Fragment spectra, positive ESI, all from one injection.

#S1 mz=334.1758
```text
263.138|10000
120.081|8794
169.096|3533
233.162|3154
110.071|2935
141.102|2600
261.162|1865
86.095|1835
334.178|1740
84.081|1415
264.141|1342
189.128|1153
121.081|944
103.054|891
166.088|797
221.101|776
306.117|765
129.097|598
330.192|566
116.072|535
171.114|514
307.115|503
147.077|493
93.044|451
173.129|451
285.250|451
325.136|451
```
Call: Ion C17H24N3O4+, likely [M+H]+ of C17H23N3O4; structure open. Elutes at 2.2 min.
Candidates for C17H23N3O4 [M+H]+, with the chance of each: Ala-Pro-Phe, CC(N)C(=O)N1CCCC1C(=O)NC(Cc1ccccc1)C(=O)O: 11% | Ala-Phe-Pro, CC(N)C(=O)NC(Cc1ccccc1)C(=O)N1CCCC1C(=O)O: 3% | not listed: 86%

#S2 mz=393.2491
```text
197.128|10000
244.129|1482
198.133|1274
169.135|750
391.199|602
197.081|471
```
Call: Composition C20H33N4O4+; not identified further. Elutes at 1.4 min.

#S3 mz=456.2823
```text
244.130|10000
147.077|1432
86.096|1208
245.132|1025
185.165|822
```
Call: Composition C21H38N5O6+; not identified further. Elutes at 0.8 min.

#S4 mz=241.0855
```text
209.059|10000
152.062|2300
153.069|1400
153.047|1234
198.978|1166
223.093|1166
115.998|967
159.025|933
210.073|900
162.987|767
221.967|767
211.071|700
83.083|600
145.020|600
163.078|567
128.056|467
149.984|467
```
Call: Ion C15H13O3+, likely [M+H]+ of C15H12O3; structure open. Elutes at 3.6 min.
Candidates for C15H12O3 [M+H]+, with the chance of each: Methyl 2-benzoylbenzoate, COC(=O)c1ccccc1C(=O)c1ccccc1: 36% | methyl 2-hydroxy-9H-fluorene-1-carboxylate, COC(=O)c1c(O)ccc2c1Cc1ccccc1-2: 4% | not listed: 60%

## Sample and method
Organism listed for the study: Homo sapiens
Acquired on: maXis
Setting: anaerobic
Medium: tryptic soy broth
Strain: Lactobacillus gasseri EX336960VC01
Method: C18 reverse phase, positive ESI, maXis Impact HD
Extract: SPE, 100% methanol elution
Material: culture supernatant
Data set: HMP cultures full set
Tags: bacteria, cultures, gut
